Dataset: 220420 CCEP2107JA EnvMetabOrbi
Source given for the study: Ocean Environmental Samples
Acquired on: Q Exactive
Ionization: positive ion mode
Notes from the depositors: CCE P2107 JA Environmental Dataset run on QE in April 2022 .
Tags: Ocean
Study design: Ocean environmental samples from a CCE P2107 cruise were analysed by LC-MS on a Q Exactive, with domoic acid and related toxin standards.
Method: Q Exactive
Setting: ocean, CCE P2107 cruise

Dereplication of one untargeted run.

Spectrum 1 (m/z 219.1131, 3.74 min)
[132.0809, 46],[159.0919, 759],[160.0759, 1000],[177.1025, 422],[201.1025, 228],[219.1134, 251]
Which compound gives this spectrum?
C12H15N2O2+; most likely C12H14N2O2 as [M+H]+. No structure assigned. Class: Indoles and derivatives. Confidence 1.00.
Annotated peaks: 219.1134 precursor; 201.1025 C12H13N2O+ loss of H2O; 177.1025 C10H13N2O+ loss of C2H2O; 160.0759 C10H10NO+ loss of C2H5NO; 159.0919 C10H11N2+ loss of C2H4O2; 132.0809 C9H10N+ loss of C3H5NO2
Possible structures for C12H14N2O2 [M+H]+ (probability): N-Acetylserotonin, CC(=O)NCCc1c[nH]c2ccc(O)cc12: 11%; 3a-acetoxyl-1,2,3,3a,8,8a-hexahydropyrrolo-[2,3-b]indol, CC(=O)OC12CCNC1Nc1ccccc12: 3%; none of these: 86%

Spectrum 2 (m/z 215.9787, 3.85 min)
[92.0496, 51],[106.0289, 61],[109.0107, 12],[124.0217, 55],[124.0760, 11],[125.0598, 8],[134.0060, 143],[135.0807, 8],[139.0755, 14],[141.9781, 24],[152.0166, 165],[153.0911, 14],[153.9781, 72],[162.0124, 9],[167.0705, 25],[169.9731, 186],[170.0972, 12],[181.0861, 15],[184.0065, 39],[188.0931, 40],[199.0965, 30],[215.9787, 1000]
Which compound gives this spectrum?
Neutral formula C7H5NO3S2 ([M+H]+); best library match 2-Benzothiazolesulfonic acid, SMILES O=S(=O)(O)c1nc2ccccc2s1. Compound class: Organoheterocyclic compounds > Benzothiazoles.
Annotated peaks: 215.9787 precursor; 169.9731 C6H4NOS2+ loss of CH2O2; 153.9781 C6H4NS2+ loss of CH2O3; 152.0166 C7H6NOS+ loss of O2S; 141.9781 C5H4NS2+ loss of C2H2O3; 134.0060 C7H4NS+ from *c1nc2ccccc2s1; 124.0217 C6H6NS+ loss of CO3S; 109.0107 C6H5S+; 106.0289 C6H4NO+; 92.0496 C6H6N+

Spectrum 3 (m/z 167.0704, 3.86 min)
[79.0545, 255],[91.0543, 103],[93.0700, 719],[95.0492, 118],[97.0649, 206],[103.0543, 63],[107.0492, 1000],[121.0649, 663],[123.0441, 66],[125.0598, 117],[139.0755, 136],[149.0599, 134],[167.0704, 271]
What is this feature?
Composition C9H11O3+; not identified further. Confidence 1.00.
Annotated peaks: 167.0704 precursor; 149.0599 C9H9O2+ loss of H2O; 139.0755 C8H11O2+ loss of CO; 125.0598 C7H9O2+ loss of C2H2O; 123.0441 C7H7O2+ loss of C2H4O; 121.0649 C8H9O+ loss of CH2O2; 107.0492 C7H7O+ loss of C2H4O2; 103.0543 C8H7+ loss of CH2O2 + H2O; 97.0649 C6H9O+ loss of C3H2O2; 95.0492 C6H7O+ loss of C3H4O2; 93.0700 C7H9+ loss of C2H2O3; 91.0543 C7H7+ loss of C2H4O3; 79.0545 C6H7+ loss of C3H4O3

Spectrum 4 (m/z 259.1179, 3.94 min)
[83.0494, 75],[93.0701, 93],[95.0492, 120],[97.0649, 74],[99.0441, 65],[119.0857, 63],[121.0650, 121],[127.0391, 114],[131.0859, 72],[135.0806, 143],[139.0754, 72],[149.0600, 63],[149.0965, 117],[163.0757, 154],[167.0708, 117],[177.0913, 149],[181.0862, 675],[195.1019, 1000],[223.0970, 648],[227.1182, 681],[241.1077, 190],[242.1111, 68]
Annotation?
C12H19O6+; most likely C12H18O6 as [M+H]+. No structure assigned. Confidence 0.94.
Annotated peaks: 241.1077 C12H17O5+ loss of H2O; 223.0970 C12H15O4+ loss of 2 H2O; 195.1019 C11H15O3+ loss of CH2O2 + H2O; 181.0862 C10H13O3+ loss of C2H6O3; 177.0913 C11H13O2+ loss of CH6O4; 167.0708 C9H11O3+ loss of C3H8O3; 163.0757 C10H11O2+ loss of C2H8O4; 149.0600 C9H9O2+; 139.0754 C8H11O2+; 135.0806 C9H11O+; 127.0391 C6H7O3+; 121.0650 C8H9O+; 119.0857 C9H11+; 99.0441 C5H7O2+; 97.0649 C6H9O+; 95.0492 C6H7O+; 93.0701 C7H9+; 83.0494 C5H7O+

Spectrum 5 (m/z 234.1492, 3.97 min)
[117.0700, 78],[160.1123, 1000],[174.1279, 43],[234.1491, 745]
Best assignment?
Composition C14H20NO2+; not identified further. Confidence 1.00.
Annotated peaks: 234.1491 precursor; 174.1279 C12H16N+ loss of C2H4O2; 160.1123 C11H14N+ loss of C3H6O2; 117.0700 C9H9+

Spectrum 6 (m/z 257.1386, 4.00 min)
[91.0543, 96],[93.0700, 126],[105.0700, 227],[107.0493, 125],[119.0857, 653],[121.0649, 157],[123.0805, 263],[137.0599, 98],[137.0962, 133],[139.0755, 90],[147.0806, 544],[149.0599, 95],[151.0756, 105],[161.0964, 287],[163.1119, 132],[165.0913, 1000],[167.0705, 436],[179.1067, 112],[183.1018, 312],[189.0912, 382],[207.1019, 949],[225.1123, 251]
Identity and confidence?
C13H21O5+; most likely C13H20O5 as [M+H]+. No structure assigned. Confidence 0.98.
Annotated peaks: 225.1123 C12H17O4+ loss of CH4O; 207.1019 C12H15O3+ loss of CH6O2; 189.0912 C12H13O2+ loss of CH8O3; 183.1018 C10H15O3+ loss of C3H6O2; 179.1067 C11H15O2+ loss of C2H6O3; 167.0705 C9H11O3+ loss of C4H10O2; 165.0913 C10H13O2+ loss of C3H8O3; 163.1119 C11H15O+ loss of C2H6O4; 161.0964 C11H13O+ loss of C2H8O4; 151.0756 C9H11O2+; 147.0806 C10H11O+; 139.0755 C8H11O2+; 137.0962 C9H13O+; 137.0599 C8H9O2+; 123.0805 C8H11O+; 121.0649 C8H9O+; 119.0857 C9H11+; 107.0493 C7H7O+; 105.0700 C8H9+; 93.0700 C7H9+; 91.0543 C7H7+

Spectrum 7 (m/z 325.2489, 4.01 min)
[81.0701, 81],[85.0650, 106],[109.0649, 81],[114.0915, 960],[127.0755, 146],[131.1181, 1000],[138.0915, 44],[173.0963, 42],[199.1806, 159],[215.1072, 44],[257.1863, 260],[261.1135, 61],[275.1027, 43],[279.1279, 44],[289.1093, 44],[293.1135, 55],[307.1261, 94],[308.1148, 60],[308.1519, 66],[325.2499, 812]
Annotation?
Composition C18H33N2O3+; not identified further. Confidence 1.00.
Annotated peaks: 325.2499 precursor; 257.1863 C13H25N2O3+ loss of C5H8; 199.1806 C11H23N2O+; 173.0963 C12H13O+; 138.0915 C8H12NO+; 131.1181 C6H15N2O+; 127.0755 C7H11O2+; 114.0915 C6H12NO+; 109.0649 C7H9O+; 85.0650 C5H9O+; 81.0701 C6H9+

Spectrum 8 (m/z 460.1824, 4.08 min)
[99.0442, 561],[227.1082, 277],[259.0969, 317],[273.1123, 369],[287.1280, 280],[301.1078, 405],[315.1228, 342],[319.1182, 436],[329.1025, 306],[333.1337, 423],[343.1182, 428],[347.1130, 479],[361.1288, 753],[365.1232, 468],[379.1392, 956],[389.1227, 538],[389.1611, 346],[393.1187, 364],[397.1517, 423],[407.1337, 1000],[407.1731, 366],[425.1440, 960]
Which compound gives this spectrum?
C20H30NO11+; most likely C20H26O11 as [M+NH4]+. No structure assigned. Confidence 0.95.
Annotated peaks: 425.1440 C20H25O10+ loss of H2O + NH3; 407.1337 C20H23O9+ loss of 2 H2O + NH3; 393.1187 C19H21O9+ loss of CH9NO2; 389.1227 C20H21O8+ loss of H9NO3; 379.1392 C19H23O8+ loss of CH7NO3; 365.1232 C18H21O8+ loss of C2H9NO3; 361.1288 C19H21O7+ loss of CH9NO4; 347.1130 C18H19O7+; 343.1182 C19H19O6+; 333.1337 C18H21O6+; 329.1025 C18H17O6+; 319.1182 C17H19O6+; 315.1228 C18H19O5+; 301.1078 C17H17O5+; 287.1280 C17H19O4+; 99.0442 C5H7O2+

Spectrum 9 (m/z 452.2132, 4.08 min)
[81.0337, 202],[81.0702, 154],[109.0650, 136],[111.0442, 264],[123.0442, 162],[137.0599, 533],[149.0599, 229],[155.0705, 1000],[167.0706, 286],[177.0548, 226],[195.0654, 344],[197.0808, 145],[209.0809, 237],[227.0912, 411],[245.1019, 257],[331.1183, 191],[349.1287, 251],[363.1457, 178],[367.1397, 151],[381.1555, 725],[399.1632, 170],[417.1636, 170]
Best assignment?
C19H34NO11+; most likely C19H30O11 as [M+NH4]+. No structure assigned. Confidence 1.00.
Annotated peaks: 381.1555 C19H25O8+ loss of H9NO3; 367.1397 C18H23O8+ loss of CH11NO3; 349.1287 C18H21O7+; 245.1019 C11H17O6+; 227.0912 C11H15O5+; 209.0809 C11H13O4+; 197.0808 C10H13O4+; 195.0654 C10H11O4+; 177.0548 C10H9O3+; 167.0706 C9H11O3+; 155.0705 C8H11O3+; 149.0599 C9H9O2+; 137.0599 C8H9O2+; 123.0442 C7H7O2+; 111.0442 C6H7O2+; 109.0650 C7H9O+; 81.0702 C6H9+; 81.0337 C5H5O+

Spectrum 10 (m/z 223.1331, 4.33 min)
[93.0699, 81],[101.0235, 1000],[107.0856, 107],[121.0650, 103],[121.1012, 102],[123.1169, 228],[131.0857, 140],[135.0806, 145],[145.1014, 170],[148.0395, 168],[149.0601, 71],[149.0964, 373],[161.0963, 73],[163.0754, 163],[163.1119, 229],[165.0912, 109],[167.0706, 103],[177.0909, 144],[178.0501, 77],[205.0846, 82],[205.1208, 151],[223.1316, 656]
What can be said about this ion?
Unassigned.

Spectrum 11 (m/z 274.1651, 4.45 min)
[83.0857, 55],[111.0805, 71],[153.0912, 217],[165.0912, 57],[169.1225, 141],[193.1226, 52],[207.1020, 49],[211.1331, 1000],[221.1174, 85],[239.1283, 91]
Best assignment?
C13H24NO5+; most likely C13H20O5 as [M+NH4]+. No structure assigned. Confidence 0.96.
Annotated peaks: 239.1283 C13H19O4+ loss of H2O + NH3; 221.1174 C13H17O3+ loss of 2 H2O + NH3; 211.1331 C12H19O3+ loss of CH5NO2; 207.1020 C12H15O3+ loss of CH9NO2; 193.1226 C12H17O2+ loss of CH7NO3; 169.1225 C10H17O2+; 165.0912 C10H13O2+; 153.0912 C9H13O2+; 111.0805 C7H11O+; 83.0857 C6H11+

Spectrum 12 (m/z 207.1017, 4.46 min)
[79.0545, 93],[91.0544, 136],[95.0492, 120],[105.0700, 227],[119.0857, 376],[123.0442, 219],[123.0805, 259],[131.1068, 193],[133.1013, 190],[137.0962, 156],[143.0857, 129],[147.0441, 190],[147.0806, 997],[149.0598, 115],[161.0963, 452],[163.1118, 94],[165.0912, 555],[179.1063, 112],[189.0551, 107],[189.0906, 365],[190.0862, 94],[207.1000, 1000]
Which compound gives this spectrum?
Unassigned.

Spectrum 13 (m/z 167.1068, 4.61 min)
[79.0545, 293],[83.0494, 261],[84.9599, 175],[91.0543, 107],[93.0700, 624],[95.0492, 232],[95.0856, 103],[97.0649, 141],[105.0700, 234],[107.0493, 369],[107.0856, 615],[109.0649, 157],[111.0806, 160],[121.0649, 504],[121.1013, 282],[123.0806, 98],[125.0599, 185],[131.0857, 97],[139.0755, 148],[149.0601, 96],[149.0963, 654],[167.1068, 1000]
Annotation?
Composition C10H15O2+; not identified further. Confidence 1.00.
Annotated peaks: 167.1068 precursor; 139.0755 C8H11O2+ loss of C2H4; 125.0599 C7H9O2+ loss of C3H6; 123.0806 C8H11O+ loss of C2H4O; 121.0649 C8H9O+ loss of C2H6O; 111.0806 C7H11O+ loss of C3H4O; 109.0649 C7H9O+ loss of C3H6O; 107.0856 C8H11+ loss of C2H4O2; 107.0493 C7H7O+ loss of C3H8O; 105.0700 C8H9+ loss of C2H6O2; 97.0649 C6H9O+ loss of C4H6O; 95.0856 C7H11+ loss of C3H4O2; 95.0492 C6H7O+ loss of C4H8O; 93.0700 C7H9+ loss of C3H6O2; 91.0543 C7H7+ loss of C3H8O2; 83.0494 C5H7O+ loss of C5H8O; 79.0545 C6H7+ loss of C4H8O2

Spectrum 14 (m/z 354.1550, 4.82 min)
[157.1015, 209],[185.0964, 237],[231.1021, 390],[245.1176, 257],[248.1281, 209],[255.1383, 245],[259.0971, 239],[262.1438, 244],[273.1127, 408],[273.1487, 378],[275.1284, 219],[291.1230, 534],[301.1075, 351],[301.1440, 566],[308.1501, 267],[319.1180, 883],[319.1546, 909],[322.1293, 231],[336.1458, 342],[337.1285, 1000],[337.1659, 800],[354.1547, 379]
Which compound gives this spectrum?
Composition C17H24NO7+; not identified further. Confidence 1.00.
Annotated peaks: 354.1547 precursor; 337.1285 C17H21O7+ loss of NH3; 322.1293 C16H20NO6+ loss of CH4O; 319.1180 C17H19O6+ loss of H2O + NH3; 308.1501 C16H22NO5+ loss of CH2O2; 301.1075 C17H17O5+ loss of 2 H2O + NH3; 291.1230 C16H19O5+ loss of CH5NO2; 275.1284 C16H19O4+ loss of CH5NO3; 273.1127 C16H17O4+ loss of CH7NO3; 262.1438 C15H20NO3+ loss of C2H4O4; 259.0971 C15H15O4+ loss of C2H9NO3; 248.1281 C14H18NO3+; 245.1176 C15H17O3+; 231.1021 C14H15O3+; 185.0964 C13H13O+; 157.1015 C12H13+

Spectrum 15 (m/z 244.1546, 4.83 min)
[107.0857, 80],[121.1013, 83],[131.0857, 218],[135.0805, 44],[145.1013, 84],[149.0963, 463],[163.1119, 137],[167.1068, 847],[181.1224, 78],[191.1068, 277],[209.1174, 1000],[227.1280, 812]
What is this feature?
Composition C12H22NO4+; not identified further. Class: Fatty Acyls. Confidence 1.00.
Annotated peaks: 227.1280 C12H19O4+ loss of NH3; 209.1174 C12H17O3+ loss of H2O + NH3; 191.1068 C12H15O2+ loss of 2 H2O + NH3; 181.1224 C11H17O2+ loss of CH5NO2; 167.1068 C10H15O2+ loss of C2H7NO2; 163.1119 C11H15O+ loss of CH7NO3; 135.0805 C9H11O+; 107.0857 C8H11+

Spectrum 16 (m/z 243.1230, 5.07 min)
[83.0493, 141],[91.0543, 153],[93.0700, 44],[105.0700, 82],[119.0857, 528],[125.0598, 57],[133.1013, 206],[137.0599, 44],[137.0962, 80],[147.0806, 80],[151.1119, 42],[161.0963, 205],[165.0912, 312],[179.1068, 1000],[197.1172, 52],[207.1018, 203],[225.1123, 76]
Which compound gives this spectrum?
C12H19O5+; most likely C12H18O5 as [M+H]+. No structure assigned. Confidence 0.87.
Annotated peaks: 225.1123 C12H17O4+ loss of H2O; 207.1018 C12H15O3+ loss of 2 H2O; 197.1172 C11H17O3+ loss of CH2O2; 179.1068 C11H15O2+ loss of CH2O2 + H2O; 165.0912 C10H13O2+ loss of C2H6O3; 161.0963 C11H13O+ loss of CH6O4; 151.1119 C10H15O+ loss of C2H4O4; 147.0806 C10H11O+ loss of C2H8O4; 137.0962 C9H13O+; 137.0599 C8H9O2+; 125.0598 C7H9O2+; 119.0857 C9H11+; 105.0700 C8H9+; 93.0700 C7H9+; 91.0543 C7H7+; 83.0493 C5H7O+

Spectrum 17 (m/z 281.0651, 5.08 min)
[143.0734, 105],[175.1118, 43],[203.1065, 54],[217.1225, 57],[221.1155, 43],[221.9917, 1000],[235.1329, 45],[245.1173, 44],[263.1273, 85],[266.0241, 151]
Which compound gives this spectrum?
Composition C13H18BrN2+; not identified further. Confidence 0.99.
Annotated peaks: 221.9917 C10H9BrN+ loss of C3H9N; 143.0734 C10H9N+•
Possible structures for C13H18BrN2 [M]+ (probability): 2-(5-bromo-1H-indol-3-yl)ethyl-trimethylazanium, C[N+](C)(C)CCc1c[nH]c2ccc(Br)cc12: 7%; C[N+](C)(C)CCc1c[nH]c2cc(Br)ccc12 (in silico): 6%; none of these: 87%

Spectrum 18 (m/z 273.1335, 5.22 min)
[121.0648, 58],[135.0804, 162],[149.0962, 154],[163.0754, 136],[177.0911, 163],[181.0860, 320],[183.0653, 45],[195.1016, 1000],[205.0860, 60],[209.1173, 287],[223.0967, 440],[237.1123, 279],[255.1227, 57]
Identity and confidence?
C13H21O6+; most likely C13H20O6 as [M+H]+. No structure assigned. Confidence 0.99.
Annotated peaks: 255.1227 C13H19O5+ loss of H2O; 237.1123 C13H17O4+ loss of 2 H2O; 223.0967 C12H15O4+ loss of CH6O2; 209.1173 C12H17O3+ loss of CH2O2 + H2O; 205.0860 C12H13O3+ loss of CH8O3; 195.1016 C11H15O3+ loss of C2H6O3; 183.0653 C9H11O4+ loss of C4H10O2; 181.0860 C10H13O3+ loss of C3H8O3; 177.0911 C11H13O2+ loss of C2H8O4; 163.0754 C10H11O2+; 135.0804 C9H11O+; 121.0648 C8H9O+

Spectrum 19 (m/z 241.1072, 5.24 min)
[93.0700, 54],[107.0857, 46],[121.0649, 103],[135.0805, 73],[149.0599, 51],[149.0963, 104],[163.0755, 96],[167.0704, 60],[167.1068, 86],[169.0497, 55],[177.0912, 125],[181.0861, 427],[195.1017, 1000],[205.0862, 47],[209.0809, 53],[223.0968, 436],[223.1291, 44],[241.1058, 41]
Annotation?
Composition C12H17O5+; not identified further. Confidence 1.00.
Annotated peaks: 241.1058 precursor; 223.0968 C12H15O4+ loss of H2O; 209.0809 C11H13O4+ loss of CH4O; 205.0862 C12H13O3+ loss of 2 H2O; 195.1017 C11H15O3+ loss of CH2O2; 181.0861 C10H13O3+ loss of C2H4O2; 177.0912 C11H13O2+ loss of CH2O2 + H2O; 169.0497 C8H9O4+ loss of C4H8O; 167.1068 C10H15O2+ loss of C2H2O3; 167.0704 C9H11O3+ loss of C3H6O2; 163.0755 C10H11O2+ loss of C2H6O3; 149.0599 C9H9O2+ loss of C3H8O3; 135.0805 C9H11O+; 121.0649 C8H9O+; 107.0857 C8H11+; 93.0700 C7H9+

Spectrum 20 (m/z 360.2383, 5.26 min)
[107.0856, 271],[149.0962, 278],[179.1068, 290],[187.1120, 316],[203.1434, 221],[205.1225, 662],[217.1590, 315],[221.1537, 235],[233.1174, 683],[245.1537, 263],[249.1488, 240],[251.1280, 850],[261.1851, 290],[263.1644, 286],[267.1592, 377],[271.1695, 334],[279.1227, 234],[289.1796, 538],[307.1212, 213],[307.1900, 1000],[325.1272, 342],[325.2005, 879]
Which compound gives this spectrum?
C18H34NO6+; most likely C18H30O6 as [M+NH4]+. No structure assigned. Confidence 0.99.
Annotated peaks: 325.2005 C18H29O5+ loss of H2O + NH3; 307.1900 C18H27O4+ loss of 2 H2O + NH3; 289.1796 C18H25O3+ loss of H9NO3; 271.1695 C18H23O2+ loss of H11NO4; 267.1592 C15H23O4+ loss of C3H11NO2; 263.1644 C16H23O3+ loss of C2H11NO3; 261.1851 C17H25O2+ loss of CH9NO4; 249.1488 C15H21O3+; 245.1537 C16H21O2+; 217.1590 C15H21O+; 187.1120 C13H15O+; 179.1068 C11H15O2+; 107.0856 C8H11+

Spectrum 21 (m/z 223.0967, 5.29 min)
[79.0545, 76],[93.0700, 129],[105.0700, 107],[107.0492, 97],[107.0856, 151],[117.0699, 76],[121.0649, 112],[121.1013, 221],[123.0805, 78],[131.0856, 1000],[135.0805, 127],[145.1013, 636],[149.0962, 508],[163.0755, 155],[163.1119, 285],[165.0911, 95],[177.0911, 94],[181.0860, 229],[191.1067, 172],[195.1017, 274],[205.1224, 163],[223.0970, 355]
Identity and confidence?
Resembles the [M+H]+ spectrum of 12-hydroxyjasmonic acid (O=C(O)CC1CCC(=O)C1CC=CCCO, m/z 227.1278); the precursor differs by -H4. Formula C12H14O4, [M+H]+. The link is tentative. Possibly an in-source product of 19.
Annotated peaks: 223.0970 precursor; 165.0911 C10H13O2+ loss of C2H2O2; 163.0755 C10H11O2+ loss of C2H4O2; 123.0805 C8H11O+; 121.0649 C8H9O+; 117.0699 C9H9+; 107.0856 C8H11+; 107.0492 C7H7O+; 105.0700 C8H9+; 93.0700 C7H9+; 79.0545 C6H7+

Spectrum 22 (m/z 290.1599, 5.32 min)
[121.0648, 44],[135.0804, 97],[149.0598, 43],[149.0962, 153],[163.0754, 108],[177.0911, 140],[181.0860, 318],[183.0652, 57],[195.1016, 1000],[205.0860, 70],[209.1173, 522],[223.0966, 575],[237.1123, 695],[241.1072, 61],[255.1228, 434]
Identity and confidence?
Composition C13H24NO6+; not identified further. Confidence 1.00.
Annotated peaks: 255.1228 C13H19O5+ loss of H2O + NH3; 241.1072 C12H17O5+ loss of CH7NO; 237.1123 C13H17O4+ loss of 2 H2O + NH3; 223.0966 C12H15O4+ loss of CH9NO2; 209.1173 C12H17O3+ loss of CH7NO3; 205.0860 C12H13O3+ loss of CH11NO3; 195.1016 C11H15O3+ loss of C2H9NO3; 181.0860 C10H13O3+; 177.0911 C11H13O2+; 163.0754 C10H11O2+; 149.0598 C9H9O2+; 135.0804 C9H11O+; 121.0648 C8H9O+

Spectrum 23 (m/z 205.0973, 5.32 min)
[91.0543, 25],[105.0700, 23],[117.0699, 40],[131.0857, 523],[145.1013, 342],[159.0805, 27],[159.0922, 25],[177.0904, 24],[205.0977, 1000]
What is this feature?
Composition C11H13N2O2+; not identified further. Confidence 0.99.
Annotated peaks: 205.0977 precursor; 159.0922 C10H11N2+ loss of CH2O2; 117.0699 C9H9+ loss of C2H4N2O2; 105.0700 C8H9+; 91.0543 C7H7+

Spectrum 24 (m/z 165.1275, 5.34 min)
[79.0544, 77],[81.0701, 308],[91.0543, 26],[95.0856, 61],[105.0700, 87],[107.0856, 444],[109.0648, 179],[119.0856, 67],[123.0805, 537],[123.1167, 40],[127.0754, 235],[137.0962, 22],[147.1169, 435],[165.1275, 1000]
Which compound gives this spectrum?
Composition C11H17O+; not identified further. Confidence 1.00.
Annotated peaks: 165.1275 precursor; 147.1169 C11H15+ loss of H2O; 137.0962 C9H13O+ loss of C2H4; 123.1167 C9H15+ loss of C2H2O; 123.0805 C8H11O+ loss of C3H6; 119.0856 C9H11+ loss of C2H6O; 109.0648 C7H9O+ loss of C4H8; 107.0856 C8H11+ loss of C3H6O; 105.0700 C8H9+ loss of C3H8O; 95.0856 C7H11+ loss of C4H6O; 91.0543 C7H7+ loss of C4H10O; 81.0701 C6H9+ loss of C5H8O; 79.0544 C6H7+ loss of C5H10O

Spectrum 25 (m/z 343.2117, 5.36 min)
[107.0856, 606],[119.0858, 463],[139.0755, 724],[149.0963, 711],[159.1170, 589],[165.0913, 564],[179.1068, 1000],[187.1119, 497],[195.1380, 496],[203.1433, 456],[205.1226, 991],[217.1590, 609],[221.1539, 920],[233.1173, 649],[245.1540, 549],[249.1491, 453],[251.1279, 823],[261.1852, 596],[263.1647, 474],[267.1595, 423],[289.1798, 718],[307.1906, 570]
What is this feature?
C18H31O6+; most likely C18H30O6 as [M+H]+. No structure assigned. Confidence 0.91.
Annotated peaks: 307.1906 C18H27O4+ loss of 2 H2O; 289.1798 C18H25O3+ loss of 3 H2O; 267.1595 C15H23O4+ loss of C3H8O2; 263.1647 C16H23O3+ loss of C2H8O3; 261.1852 C17H25O2+ loss of CH6O4; 249.1491 C15H21O3+ loss of C3H10O3; 245.1540 C16H21O2+ loss of C2H10O4; 221.1539 C14H21O2+; 217.1590 C15H21O+; 195.1380 C12H19O2+; 187.1119 C13H15O+; 179.1068 C11H15O2+; 165.0913 C10H13O2+; 159.1170 C12H15+; 139.0755 C8H11O2+; 119.0858 C9H11+; 107.0856 C8H11+
